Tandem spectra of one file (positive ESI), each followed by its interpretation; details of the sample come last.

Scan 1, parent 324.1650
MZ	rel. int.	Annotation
146.081	100.0	C6H12NO3+ (loss of C7H14O5)
160.097	58.1	C7H14NO3+ (loss of C6H12O5)
306.156	33.0	C13H24NO7+ (loss of H2O)
112.051	26.5
130.087	26.2	C6H12NO2+ (loss of C7H14O6)
98.061	25.6	C5H8NO+
85.029	24.0	C4H5O2+
292.140	21.4	C12H22NO7+ (loss of CH4O)
128.071	21.1	C6H10NO2+ (loss of C7H16O6)
84.045	20.1	C4H6NO+
306.098	16.3
87.045	15.3	C4H7O2+
142.087	15.0	C7H12NO2+ (loss of C6H14O6)
307.127	14.9
118.087	13.7	C5H12NO2+
111.045	13.0	C6H7O2+
99.045	12.7	C5H7O2+
100.076	12.6	C5H10NO+
88.076	11.9	C4H10NO+
97.029	11.3	C5H5O2+
144.103	11.0	C7H14NO2+ (loss of C6H12O6)
83.050	9.8	C5H7O+
127.039	9.5	C6H7O3+ (loss of C7H19NO5)
274.129	9.3	C12H20NO6+ (loss of CH6O2)
174.113	9.2	C8H16NO3+ (loss of C5H10O5)
95.050	9.0	C6H7O+
307.091	8.7
113.060	8.6	C6H9O2+
84.081	8.6	C5H10N+
81.034	8.4	C5H5O+
114.092	8.2	C6H12NO+
129.055	8.1	C6H9O3+ (loss of C7H17NO5)
125.060	7.9	C7H9O2+ (loss of C6H17NO6)
260.092	7.8
178.108	7.7	C7H16NO4+ (loss of C6H10O4)
86.061	7.7	C4H8NO+
-> Composition C13H26NO8+; not identified further. Estimated probability 0.91. It comes off at 52 s.

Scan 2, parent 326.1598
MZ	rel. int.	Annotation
326.159	100.0	C16H24NO6+ (precursor)
280.154	41.7	C15H22NO4+ (loss of CH2O2)
88.040	17.8	C3H6NO2+
85.029	14.9	C4H5O2+
309.105	14.3
308.113	13.2
95.086	8.8	C7H11+
262.107	7.5
97.029	7.0	C5H5O2+
186.076	7.0	C8H12NO4+ (loss of C8H12O2)
290.103	6.9
126.055	6.8	C6H8NO2+
94.066	6.5	C6H8N+
280.119	6.4	C14H18NO5+ (loss of C2H6O)
281.114	6.0
291.094	6.0
309.140	5.5
203.107	5.3	C13H15O2+ (loss of C3H9NO4)
234.113	5.3	C13H16NO3+ (loss of C3H8O3)
140.071	5.2	C7H10NO2+ (loss of C9H14O4)
127.039	5.0	C6H7O3+ (loss of C10H17NO3)
234.150	4.9	C14H20NO2+ (loss of C2H4O4)
107.086	4.6	C8H11+
190.159	4.5	C13H20N+ (loss of C3H4O6)
166.087	4.5	C9H12NO2+ (loss of C7H12O4)
119.086	4.4	C9H11+
266.139	4.4	C14H20NO4+ (loss of C2H4O2)
133.101	4.2
308.152	4.2
75.045	4.2	C3H7O2+
152.070	4.2	C8H10NO2+ (loss of C8H14O4)
291.124	4.2	C16H19O5+ (loss of H2O + NH3)
87.045	4.1	C4H7O2+
191.107	4.1	C12H15O2+ (loss of C4H9NO4)
248.092	4.1	C13H14NO4+ (loss of C3H10O2)
115.039	4.1	C5H7O3+
-> Composition C16H24NO6+; not identified further. Estimated probability 0.91. It comes off at 42 s.

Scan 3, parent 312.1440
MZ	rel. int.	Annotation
312.145	100.0	C15H22NO6+ (precursor)
266.139	70.4	C14H20NO4+ (loss of CH2O2)
248.128	24.4	C14H18NO3+ (loss of CH2O2 + H2O)
203.107	21.6	C13H15O2+ (loss of C2H7NO4)
175.112	19.5	C12H15O+ (loss of C3H7NO5)
193.122	18.7	C12H17O2+ (loss of C3H5NO4)
220.133	17.9	C13H18NO2+ (loss of C2H4O4)
161.096	16.1	C11H13O+ (loss of C4H9NO5)
95.086	15.8	C7H11+
294.133	14.4	C15H20NO5+ (loss of H2O)
202.123	13.9	C13H16NO+ (loss of C2H6O5)
80.050	11.9	C5H6N+
133.101	9.3
152.071	9.1	C8H10NO2+ (loss of C7H12O4)
230.117	8.7	C14H16NO2+ (loss of CH6O4)
88.040	8.7	C3H6NO2+
126.055	8.5	C6H8NO2+ (loss of C9H14O4)
119.086	7.3	C9H11+ (loss of C6H11NO6)
198.076	7.1	C9H12NO4+ (loss of C6H10O2)
191.107	6.1	C12H15O2+ (loss of C3H7NO4)
294.098	5.2
165.091	4.2	C10H13O2+ (loss of C5H9NO4)
276.122	4.0
221.117	4.0
147.117	3.8	C11H15+ (loss of C4H7NO6)
157.101	3.8
192.102	3.8	C11H14NO2+ (loss of C4H8O4)
145.101	3.6
185.096	3.5	C13H13O+ (loss of C2H9NO5)
94.066	3.5	C6H8N+
172.060	3.4	C7H10NO4+ (loss of C8H12O2)
147.081	3.3	C10H11O+ (loss of C5H11NO5)
105.070	3.3	C8H9+
177.091	3.2
294.170	3.2
220.100	3.2
-> Likely formula C15H21NO6 ([M+H]+, ion C15H22NO6+). Estimated probability 0.98. It comes off at 40 s.
Candidates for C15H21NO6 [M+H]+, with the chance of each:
  Domoic acid, CC(=CC=CC(C)C(=O)O)C1CNC(C(=O)O)C1CC(=O)O, p=0.11
  none of these, p=0.89

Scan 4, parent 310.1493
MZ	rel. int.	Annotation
292.139	100.0	C12H22NO7+ (loss of H2O)
130.087	38.5	C6H12NO2+ (loss of C6H12O6)
146.081	28.5	C6H12NO3+ (loss of C6H12O5)
85.029	26.8	C4H5O2+
87.045	25.8	C4H7O2+
111.044	24.5	C6H7O2+ (loss of C6H17NO6)
274.129	22.6	C12H20NO6+ (loss of 2 H2O)
97.029	21.8	C5H5O2+
155.034	21.3	C7H7O4+ (loss of C5H17NO4)
84.081	20.1	C5H10N+
260.114	19.8	C11H18NO6+ (loss of CH6O2)
95.050	18.1	C6H7O+
125.024	16.8	C6H5O3+ (loss of C6H19NO5)
84.045	16.4	C4H6NO+
127.039	15.6	C6H7O3+ (loss of C6H17NO5)
99.045	15.1	C5H7O2+
169.050	14.4	C8H9O4+ (loss of C4H15NO4)
83.050	14.4	C5H7O+
98.061	14.4	C5H8NO+
113.060	13.6	C6H9O2+ (loss of C6H15NO6)
164.092	13.5	C6H14NO4+ (loss of C6H10O4)
75.045	13.4	C3H7O2+
116.071	13.3	C5H10NO2+ (loss of C7H14O6)
129.055	13.2	C6H9O3+ (loss of C6H15NO5)
165.055	13.2	C9H9O3+ (loss of C3H15NO5)
115.039	13.0	C5H7O3+ (loss of C7H17NO5)
278.124	12.9	C11H20NO7+ (loss of CH4O)
293.114	12.7
136.076	12.5	C8H10NO+ (loss of C4H14O7)
131.070	11.6	C6H11O3+ (loss of C6H13NO5)
125.060	11.6	C7H9O2+ (loss of C5H15NO6)
275.077	10.3
137.060	10.1	C8H9O2+ (loss of C4H15NO6)
242.103	9.9	C11H16NO5+ (loss of CH8O3)
123.045	9.6	C7H7O2+ (loss of C5H17NO6)
113.024	9.5	C5H5O3+ (loss of C7H19NO5)
-> Composition C12H24NO8+; not identified further. Estimated probability 1.00. It comes off at 51 s.

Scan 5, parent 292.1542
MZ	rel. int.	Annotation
292.155	100.0	C16H22NO4+ (precursor)
274.145	5.7	C16H20NO3+ (loss of H2O)
274.108	4.8
246.111	2.8
274.181	2.6
264.123	2.6
246.150	2.2	C15H20NO2+ (loss of CH2O2)
206.081	1.8	C11H12NO3+ (loss of C5H10O)
248.164	1.6
232.134	1.4	C14H18NO2+ (loss of C2H4O2)
230.155	1.3	C15H20NO+ (loss of CH2O3)
96.081	1.2	C6H10N+ (loss of C10H12O4)
218.117	1.2
228.139	1.1	C15H18NO+ (loss of CH2O2 + H2O)
256.133	1.1	C16H18NO2+ (loss of 2 H2O)
228.102	1.1	C14H14NO2+ (loss of C2H8O2)
275.140	1.1
160.112	0.9	C11H14N+ (loss of C5H8O4)
204.102	0.9	C12H14NO2+ (loss of C4H8O2)
174.128	0.9	C12H16N+ (loss of C4H6O4)
230.117	0.8	C14H16NO2+ (loss of C2H6O2)
246.184	0.8
275.107	0.8
202.123	0.8	C13H16NO+ (loss of C3H6O3)
148.112	0.8	C10H14N+ (loss of C6H8O4)
248.125	0.8
192.101	0.7
247.109	0.7
84.081	0.7	C5H10N+
232.097	0.7	C13H14NO3+ (loss of C3H8O)
188.144	0.7	C13H18N+ (loss of C3H4O4)
95.050	0.7	C6H7O+ (loss of C10H15NO3)
162.092	0.6	C10H12NO+ (loss of C6H10O3)
190.087	0.6	C11H12NO2+ (loss of C5H10O2)
176.144	0.6	C12H18N+ (loss of C4H4O4)
152.071	0.6	C8H10NO2+ (loss of C8H12O2)
-> Composition C16H22NO4+; not identified further. Estimated probability 0.98. It comes off at 39 s.

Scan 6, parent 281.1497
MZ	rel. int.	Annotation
281.151	100.0	C14H21N2O4+ (precursor)
263.139	21.3	C14H19N2O3+ (loss of H2O)
245.129	17.2	C14H17N2O2+ (loss of 2 H2O)
263.104	6.5
163.087	4.0	C9H11N2O+ (loss of C5H10O3)
147.091	3.8	C9H11N2+ (loss of C5H10O4)
235.145	2.3	C13H19N2O2+ (loss of CH2O2)
235.111	2.3
249.094	2.2
165.102	2.0	C9H13N2O+ (loss of C5H8O3)
219.149	1.9	C13H19N2O+ (loss of CH2O3)
264.122	1.8
264.086	1.8
249.123	1.7	C13H17N2O3+ (loss of CH4O)
219.115	1.7
237.123	1.6	C12H17N2O3+ (loss of C2H4O)
181.097	1.5	C9H13N2O2+ (loss of C5H8O2)
221.129	1.4	C12H17N2O2+ (loss of C2H4O2)
165.065	1.4	C8H9N2O2+ (loss of C6H12O2)
221.094	1.3
263.066	1.3
236.092	1.2	C12H14NO4+ (loss of C2H7N)
217.135	1.2	C13H17N2O+ (loss of CH2O2 + H2O)
193.099	1.1	C10H13N2O2+ (loss of C4H8O2)
218.084	1.1
263.182	1.1
124.076	1.0	C7H10NO+ (loss of C7H11NO3)
193.134	1.0	C11H17N2O+ (loss of C3H4O3)
123.080	1.0	C8H11O+ (loss of C6H10N2O3)
246.113	1.0	C14H16NO3+ (loss of H2O + NH3)
245.094	0.9
192.102	0.9	C11H14NO2+ (loss of C3H7NO2)
190.085	0.9
218.118	0.9	C13H16NO2+ (loss of CH5NO2)
207.114	0.9	C11H15N2O2+ (loss of C3H6O2)
136.062	0.8
-> Composition C14H21N2O4+; not identified further. Estimated probability 0.99. It comes off at 39 s.

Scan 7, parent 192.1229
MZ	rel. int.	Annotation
88.076	100.0	C4H10NO+ (loss of C4H8O3)
192.123	90.3	C8H18NO4+ (precursor)
113.060	80.5	C6H9O2+ (loss of C2H9NO2)
174.113	73.7	C8H16NO3+ (loss of H2O)
160.097	66.7	C7H14NO3+ (loss of CH4O)
132.102	46.6	C6H14NO2+ (loss of C2H4O2)
98.061	40.0	C5H8NO+ (loss of C3H10O3)
112.076	26.5	C6H10NO+ (loss of C2H8O3)
86.061	25.5	C4H8NO+ (loss of C4H10O3)
102.055	24.6	C4H8NO2+ (loss of C4H10O2)
99.045	24.5	C5H7O2+ (loss of C3H11NO2)
97.065	24.0	C6H9O+ (loss of C2H9NO3)
100.076	21.5	C5H10NO+ (loss of C3H8O3)
85.065	18.2	C5H9O+ (loss of C3H9NO3)
142.086	18.2	C7H12NO2+ (loss of CH6O2)
118.087	17.5	C5H12NO2+ (loss of C3H6O2)
84.045	14.4	C4H6NO+ (loss of C4H12O3)
85.029	14.3	C4H5O2+ (loss of C4H13NO2)
114.092	10.6	C6H12NO+ (loss of C2H6O3)
128.071	10.4	C6H10NO2+ (loss of C2H8O2)
101.060	9.6	C5H9O2+ (loss of C3H9NO2)
87.045	9.0	C4H7O2+ (loss of C4H11NO2)
81.034	8.4	C5H5O+ (loss of C3H13NO3)
130.086	8.3	C6H12NO2+ (loss of C2H6O2)
84.081	8.0	C5H10N+ (loss of C3H8O4)
143.070	7.8	C7H11O3+ (loss of CH7NO)
83.050	7.7	C5H7O+ (loss of C3H11NO3)
156.102	6.4	C8H14NO2+ (loss of 2 H2O)
82.066	5.0	C5H8N+ (loss of C3H10O4)
114.055	4.9	C5H8NO2+ (loss of C3H10O2)
101.084	4.6
116.071	4.6	C5H10NO2+ (loss of C3H8O2)
157.086	4.3
132.066	4.2	C5H10NO3+ (loss of C3H8O)
110.061	4.1	C6H8NO+ (loss of C2H10O3)
96.081	3.9
-> Composition C8H18NO4+; not identified further. Estimated probability 1.00. It comes off at 51 s.

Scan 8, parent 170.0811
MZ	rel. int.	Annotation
128.071	100.0	C6H10NO2+ (loss of C2H2O)
111.044	77.2	C6H7O2+ (loss of C2H5NO)
83.050	50.6	C5H7O+ (loss of C3H5NO2)
110.060	33.0	C6H8NO+ (loss of C2H4O2)
84.045	30.6	C4H6NO+ (loss of C4H6O2)
82.066	20.1	C5H8N+ (loss of C3H4O3)
152.071	17.8	C8H10NO2+ (loss of H2O)
170.081	14.1	C8H12NO3+ (precursor)
86.061	12.5	C4H8NO+ (loss of C4H4O2)
98.061	10.1	C5H8NO+ (loss of C3H4O2)
152.107	8.7
124.076	8.6	C7H10NO+ (loss of CH2O2)
126.055	8.0	C6H8NO2+ (loss of C2H4O)
100.076	6.9	C5H10NO+ (loss of C3H2O2)
96.045	4.0
-> Composition C8H12NO3+; not identified further. Estimated probability 1.00. It comes off at 44 s.

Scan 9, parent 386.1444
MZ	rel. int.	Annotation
351.109	100.0	C17H19O8+ (loss of H2O + NH3)
369.120	68.1	C17H21O9+ (loss of NH3)
333.097	62.4	C17H17O7+ (loss of 2 H2O + NH3)
305.103	49.3	C16H17O6+ (loss of CH7NO3)
87.045	44.2	C4H7O2+
287.092	42.1	C16H15O5+ (loss of CH9NO4)
351.070	36.8
323.113	35.8	C16H19O7+ (loss of CH5NO2)
259.096	34.5
111.045	33.6	C6H7O2+
85.029	32.8	C4H5O2+
83.050	28.9	C5H7O+
241.086	23.9
99.045	23.3	C5H7O2+
369.081	23.1
97.029	22.6	C5H5O2+
129.055	20.3	C6H9O3+
315.087	20.0	C17H15O6+ (loss of H9NO3)
213.092	19.7	C14H13O2+ (loss of C3H11NO7)
305.067	19.3	C15H13O7+ (loss of C2H11NO2)
231.102	19.2	C14H15O3+ (loss of C3H9NO6)
101.060	19.2	C5H9O2+
261.112	19.0
125.060	18.0	C7H9O2+
333.061	18.0
277.108	17.6	C15H17O5+ (loss of C2H7NO4)
127.039	17.6	C6H7O3+
259.061	17.2	C14H11O5+ (loss of C3H13NO4)
155.034	17.2	C7H7O4+
215.107	16.9	C14H15O2+ (loss of C3H9NO7)
143.070	16.1	C7H11O3+
217.086	15.8
243.101	15.7
104.107	15.4
189.091	15.0	C12H13O2+ (loss of C5H11NO7)
333.133	14.6
-> Composition C17H24NO9+; not identified further. Estimated probability 1.00. It comes off at 43 s.

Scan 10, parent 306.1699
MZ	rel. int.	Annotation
306.171	100.0	C17H24NO4+ (precursor)
288.160	3.9	C17H22NO3+ (loss of H2O)
274.147	2.1
288.196	2.0
288.126	1.9
96.081	1.7	C6H10N+
262.181	1.6	C16H24NO2+ (loss of CO2)
260.165	1.5	C16H22NO2+ (loss of CH2O2)
260.200	1.2
246.149	1.1	C15H20NO2+ (loss of C2H4O2)
178.159	1.1	C12H20N+ (loss of C5H4O4)
260.128	1.0
271.081	0.9
262.218	0.9
154.087	0.8	C8H12NO2+ (loss of C9H12O2)
288.089	0.8
225.076	0.8
244.171	0.7	C16H22NO+ (loss of CH2O3)
274.108	0.7
253.071	0.7
218.118	0.7	C13H16NO2+ (loss of C4H8O2)
192.102	0.7	C11H14NO2+ (loss of C6H10O2)
289.120	0.7
256.134	0.7	C16H18NO2+ (loss of CH6O2)
246.116	0.7
206.118	0.7	C12H16NO2+ (loss of C5H8O2)
188.144	0.7	C13H18N+ (loss of C4H6O4)
270.150	0.7	C17H20NO2+ (loss of 2 H2O)
207.066	0.6	C11H11O4+ (loss of C6H13N)
260.093	0.6
244.134	0.6	C15H18NO2+ (loss of C2H6O2)
160.113	0.6	C11H14N+ (loss of C6H10O4)
136.112	0.6	C9H14N+ (loss of C8H10O4)
190.123	0.6	C12H16NO+ (loss of C5H8O3)
98.061	0.5	C5H8NO+
91.055	0.5	C7H7+
-> Composition C17H24NO4+; not identified further. Estimated probability 0.91. It comes off at 41 s.

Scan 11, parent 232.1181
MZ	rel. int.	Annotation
95.050	100.0	C6H7O+ (loss of C4H11NO4)
214.107	96.9	C10H16NO4+ (loss of H2O)
84.045	75.9	C4H6NO+ (loss of C6H12O4)
98.061	74.8	C5H8NO+ (loss of C5H10O4)
232.116	74.7
126.055	73.6	C6H8NO2+ (loss of C4H10O3)
111.045	72.6	C6H7O2+ (loss of C4H11NO3)
83.050	67.3	C5H7O+ (loss of C5H11NO4)
155.070	61.0	C8H11O3+ (loss of C2H7NO2)
152.070	57.2	C8H10NO2+ (loss of C2H8O3)
140.071	47.0	C7H10NO2+ (loss of C3H8O3)
85.029	46.4	C4H5O2+ (loss of C6H13NO3)
138.055	40.9	C7H8NO2+ (loss of C3H10O3)
154.086	40.0	C8H12NO2+ (loss of C2H6O3)
125.060	37.6	C7H9O2+ (loss of C3H9NO3)
182.082	36.6	C9H12NO3+ (loss of CH6O2)
128.071	35.2	C6H10NO2+ (loss of C4H8O3)
110.060	32.0	C6H8NO+ (loss of C4H10O4)
158.081	29.4	C7H12NO3+ (loss of C3H6O2)
214.071	28.6
172.097	28.4	C8H14NO3+ (loss of C2H4O2)
96.045	27.5	C5H6NO+ (loss of C5H12O4)
196.097	27.4	C10H14NO3+ (loss of 2 H2O)
97.066	25.0	C6H9O+ (loss of C4H9NO4)
86.061	24.8	C4H8NO+ (loss of C6H10O4)
200.092	24.1	C9H14NO4+ (loss of CH4O)
137.060	23.0	C8H9O2+ (loss of C2H9NO3)
114.055	21.5	C5H8NO2+ (loss of C5H10O3)
112.076	21.1	C6H10NO+ (loss of C4H8O4)
197.081	20.4	C10H13O4+ (loss of H2O + NH3)
104.071	20.2	C4H10NO2+ (loss of C6H8O3)
170.081	18.2	C8H12NO3+ (loss of C2H6O2)
109.065	17.8	C7H9O+ (loss of C3H9NO4)
168.065	16.4	C8H10NO3+ (loss of C2H8O2)
102.055	16.3	C4H8NO2+ (loss of C6H10O3)
136.075	16.3	C8H10NO+ (loss of C2H8O4)
-> Composition C10H18NO5+; not identified further. Estimated probability 1.00. It comes off at 53 s.

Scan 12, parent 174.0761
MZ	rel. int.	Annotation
128.071	100.0	C6H10NO2+ (loss of CH2O2)
132.066	58.9	C5H10NO3+ (loss of C2H2O)
114.055	37.8	C5H8NO2+ (loss of C2H4O2)
156.065	28.3	C7H10NO3+ (loss of H2O)
113.964	26.1
86.061	19.2	C4H8NO+ (loss of C3H4O3)
96.045	18.0	C5H6NO+ (loss of C2H6O3)
142.050	16.4	C6H8NO3+ (loss of CH4O)
174.077	16.2	C7H12NO4+ (precursor)
100.040	13.4	C4H6NO2+ (loss of C3H6O2)
88.076	9.8	C4H10NO+ (loss of C3H2O3)
98.060	7.7	C5H8NO+ (loss of C2H4O3)
131.974	7.6
97.029	7.5	C5H5O2+ (loss of C2H7NO2)
84.045	6.6	C4H6NO+ (loss of C3H6O3)
110.061	5.9	C6H8NO+ (loss of CH2O2 + H2O)
126.055	5.0	C6H8NO2+ (loss of CH4O2)
111.045	4.9	C6H7O2+ (loss of CH5NO2)
90.949	4.3
100.076	4.1	C5H10NO+ (loss of C2H2O3)
146.060	3.9
102.055	3.6
129.953	3.5
120.024	3.5
151.019	3.4
128.952	3.3
112.040	3.1
-> Likely formula C7H11NO4 ([M+H]+, ion C7H12NO4+). Estimated probability 0.96. It comes off at 47 s.

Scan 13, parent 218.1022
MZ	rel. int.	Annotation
138.055	100.0	C7H8NO2+ (loss of C2H8O3)
126.055	90.2	C6H8NO2+ (loss of C3H8O3)
84.045	47.2	C4H6NO+ (loss of C5H10O4)
140.071	34.4	C7H10NO2+ (loss of C2H6O3)
158.081	28.7	C7H12NO3+ (loss of C2H4O2)
98.061	27.8	C5H8NO+ (loss of C4H8O4)
182.081	26.3	C9H12NO3+ (loss of 2 H2O)
218.102	24.4	C9H16NO5+ (precursor)
111.045	23.6	C6H7O2+ (loss of C3H9NO3)
168.066	22.9	C8H10NO3+ (loss of CH6O2)
200.092	22.4	C9H14NO4+ (loss of H2O)
96.045	18.4	C5H6NO+ (loss of C4H10O4)
141.055	15.0	C7H9O3+ (loss of C2H7NO2)
144.066	14.1	C6H10NO3+ (loss of C3H6O2)
85.029	13.7	C4H5O2+ (loss of C5H11NO3)
97.029	10.1	C5H5O2+ (loss of C4H11NO3)
83.050	9.9	C5H7O+ (loss of C4H9NO4)
108.045	9.6	C6H6NO+ (loss of C3H10O4)
128.071	9.6	C6H10NO2+ (loss of C3H6O3)
112.076	9.0	C6H10NO+ (loss of C3H6O4)
110.060	8.9	C6H8NO+ (loss of C3H8O4)
99.045	8.9	C5H7O2+ (loss of C4H9NO3)
109.029	8.2	C6H5O2+ (loss of C3H11NO3)
186.076	7.7	C8H12NO4+ (loss of CH4O)
90.056	7.0	C3H8NO2+ (loss of C6H8O3)
125.060	6.7	C7H9O2+ (loss of C2H7NO3)
81.034	5.7	C5H5O+ (loss of C4H11NO4)
156.066	5.7	C7H10NO3+ (loss of C2H6O2)
150.055	5.6	C8H8NO2+ (loss of CH8O3)
114.055	5.6	C5H8NO2+ (loss of C4H8O3)
113.060	5.3	C6H9O2+ (loss of C3H7NO3)
129.055	5.2	C6H9O3+ (loss of C3H7NO2)
122.060	4.8	C7H8NO+ (loss of C2H8O4)
86.061	4.8	C4H8NO+ (loss of C5H8O4)
100.076	4.5	C5H10NO+ (loss of C4H6O4)
159.065	4.4	C7H11O4+ (loss of C2H5NO)
-> Composition C9H16NO5+; not identified further. Estimated probability 1.00. It comes off at 51 s.

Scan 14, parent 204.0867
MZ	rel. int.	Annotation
138.055	100.0	C7H8NO2+ (loss of CH6O3)
126.055	61.7	C6H8NO2+ (loss of C2H6O3)
144.066	43.2	C6H10NO3+ (loss of C2H4O2)
84.045	28.1	C4H6NO+ (loss of C4H8O4)
168.066	17.1	C8H10NO3+ (loss of 2 H2O)
98.061	17.1	C5H8NO+ (loss of C3H6O4)
96.045	13.1	C5H6NO+ (loss of C3H8O4)
186.077	12.0	C8H12NO4+ (loss of H2O)
97.029	10.1	C5H5O2+ (loss of C3H9NO3)
85.029	8.1	C4H5O2+ (loss of C4H9NO3)
204.086	6.0	C8H14NO5+ (precursor)
111.044	5.9	C6H7O2+ (loss of C2H7NO3)
83.050	5.2	C5H7O+ (loss of C3H7NO4)
127.039	4.9	C6H7O3+ (loss of C2H7NO2)
162.076	4.7	C6H12NO4+ (loss of C2H2O)
109.029	4.2	C6H5O2+ (loss of C2H9NO3)
99.045	4.1	C5H7O2+ (loss of C3H7NO3)
114.055	3.9
140.071	3.2
108.045	3.0
142.050	3.0
-> Composition C8H14NO5+; not identified further. Estimated probability 1.00. It comes off at 44 s.

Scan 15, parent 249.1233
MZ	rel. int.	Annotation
249.124	100.0	C13H17N2O3+ (precursor)
231.113	96.7	C13H15N2O2+ (loss of H2O)
231.147	12.0
203.118	9.8	C12H15N2O+ (loss of CH2O2)
216.089	8.1
188.094	4.7
-> Composition C13H17N2O3+; not identified further. Estimated probability 1.00. It comes off at 40 s.

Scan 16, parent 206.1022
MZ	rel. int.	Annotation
128.071	100.0	C6H10NO2+ (loss of C2H6O3)
170.081	76.9	C8H12NO3+ (loss of 2 H2O)
111.044	65.2	C6H7O2+ (loss of C2H9NO3)
126.055	36.4	C6H8NO2+ (loss of C2H8O3)
84.045	30.9	C4H6NO+ (loss of C4H10O4)
188.092	30.2	C8H14NO4+ (loss of H2O)
83.050	27.9	C5H7O+ (loss of C3H9NO4)
110.060	20.7	C6H8NO+ (loss of C2H8O4)
146.081	20.1	C6H12NO3+ (loss of C2H4O2)
85.029	18.8	C4H5O2+ (loss of C4H11NO3)
132.102	13.1	C6H14NO2+ (loss of C2H2O3)
88.076	13.0	C4H10NO+ (loss of C4H6O4)
152.071	11.7	C8H10NO2+ (loss of 3 H2O)
86.061	10.4	C4H8NO+ (loss of C4H8O4)
82.066	10.2	C5H8N+ (loss of C3H8O5)
188.128	9.6
98.061	8.7	C5H8NO+ (loss of C3H8O4)
126.091	8.4	C7H12NO+ (loss of CH4O4)
129.055	6.0	C6H9O3+ (loss of C2H7NO2)
114.055	5.3	C5H8NO2+ (loss of C3H8O3)
99.045	4.7	C5H7O2+ (loss of C3H9NO3)
100.076	4.7	C5H10NO+ (loss of C3H6O4)
112.076	4.6	C6H10NO+ (loss of C2H6O4)
97.029	4.6	C5H5O2+ (loss of C3H11NO3)
206.100	3.7
96.045	3.4
113.060	3.2
156.102	3.2
-> Composition C8H16NO5+; not identified further. Estimated probability 1.00. It comes off at 49 s.

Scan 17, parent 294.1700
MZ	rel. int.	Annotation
294.170	100.0	C16H24NO4+ (precursor)
276.160	3.2	C16H22NO3+ (loss of H2O)
276.125	2.7
277.118	2.0
248.127	1.9
276.196	1.7
248.165	1.5	C15H22NO2+ (loss of CH2O2)
276.087	1.4
124.076	1.4	C7H10NO+ (loss of C9H14O3)
138.055	1.4	C7H8NO2+ (loss of C9H16O2)
111.044	1.4	C6H7O2+ (loss of C10H17NO2)
135.044	1.4	C8H7O2+ (loss of C8H17NO2)
181.049	1.2	C9H9O4+ (loss of C7H15N)
234.149	1.2	C14H20NO2+ (loss of C2H4O2)
110.060	1.2	C6H8NO+ (loss of C10H16O3)
248.092	1.2
84.081	1.2	C5H10N+
95.050	1.1	C6H7O+ (loss of C10H17NO3)
85.029	1.1	C4H5O2+
234.113	1.1	C13H16NO3+ (loss of C3H8O)
230.119	1.1	C14H16NO2+ (loss of C2H8O2)
262.145	1.0	C15H20NO3+ (loss of CH4O)
84.045	1.0	C4H6NO+
125.060	1.0	C7H9O2+ (loss of C9H15NO2)
83.050	1.0	C5H7O+
204.102	1.0	C12H14NO2+ (loss of C4H10O2)
249.124	0.9
96.081	0.9	C6H10N+ (loss of C10H14O4)
162.091	0.9	C10H12NO+ (loss of C6H12O3)
128.071	0.9	C6H10NO2+ (loss of C10H14O2)
126.055	0.9	C6H8NO2+ (loss of C10H16O2)
230.154	0.9	C15H20NO+ (loss of CH2O2 + H2O)
178.159	0.9	C12H20N+ (loss of C4H4O4)
232.134	0.9	C14H18NO2+ (loss of C2H6O2)
232.097	0.8	C13H14NO3+ (loss of C3H10O)
97.029	0.8	C5H5O2+ (loss of C11H19NO2)
-> Composition C16H24NO4+; not identified further. Estimated probability 0.96. It comes off at 41 s.

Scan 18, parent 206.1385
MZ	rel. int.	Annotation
206.139	100.0	C9H20NO4+ (precursor)
128.071	72.9	C6H10NO2+ (loss of C3H10O2)
88.076	64.7	C4H10NO+ (loss of C5H10O3)
170.081	53.3
111.044	52.3	C6H7O2+ (loss of C3H13NO2)
174.113	45.8	C8H16NO3+ (loss of CH4O)
113.060	45.4	C6H9O2+ (loss of C3H11NO2)
112.076	37.4	C6H10NO+ (loss of C3H10O3)
188.128	36.9	C9H18NO3+ (loss of H2O)
188.092	36.7
132.102	31.6	C6H14NO2+ (loss of C3H6O2)
126.055	27.2	C6H8NO2+ (loss of C3H12O2)
146.081	26.9	C6H12NO3+ (loss of C3H8O)
84.045	26.6	C4H6NO+ (loss of C5H14O3)
100.076	22.3	C5H10NO+ (loss of C4H10O3)
83.050	22.2	C5H7O+ (loss of C4H13NO3)
85.029	18.5	C4H5O2+ (loss of C5H15NO2)
99.045	18.5	C5H7O2+ (loss of C4H13NO2)
110.060	17.6	C6H8NO+ (loss of C3H12O3)
116.071	17.4	C5H10NO2+ (loss of C4H10O2)
118.087	16.5	C5H12NO2+ (loss of C4H8O2)
156.102	16.4	C8H14NO2+ (loss of CH6O2)
114.055	14.9
97.029	14.1	C5H5O2+ (loss of C4H15NO2)
85.065	13.4	C5H9O+ (loss of C4H11NO3)
96.045	12.9	C5H6NO+ (loss of C4H14O3)
98.061	12.7	C5H8NO+ (loss of C4H12O3)
156.066	12.5
126.092	11.6	C7H12NO+ (loss of C2H8O3)
86.061	11.0	C4H8NO+ (loss of C5H12O3)
138.055	10.7
82.066	9.3	C5H8N+ (loss of C4H12O4)
102.092	9.3	C5H12NO+ (loss of C4H8O3)
114.092	8.9	C6H12NO+ (loss of C3H8O3)
97.065	8.1	C6H9O+ (loss of C3H11NO3)
84.081	6.9	C5H10N+ (loss of C4H10O4)
-> Composition C9H20NO4+; not identified further. Estimated probability 1.00. It comes off at 51 s.

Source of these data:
Source given for the study: environmental samples
Mass spectrometer: Q Exactive
Study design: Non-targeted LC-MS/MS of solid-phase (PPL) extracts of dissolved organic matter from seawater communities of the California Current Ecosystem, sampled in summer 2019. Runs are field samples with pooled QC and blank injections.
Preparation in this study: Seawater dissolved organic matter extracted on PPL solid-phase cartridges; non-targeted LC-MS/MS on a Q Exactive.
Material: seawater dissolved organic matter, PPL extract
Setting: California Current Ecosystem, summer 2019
Extract: PPL solid-phase extraction
Project: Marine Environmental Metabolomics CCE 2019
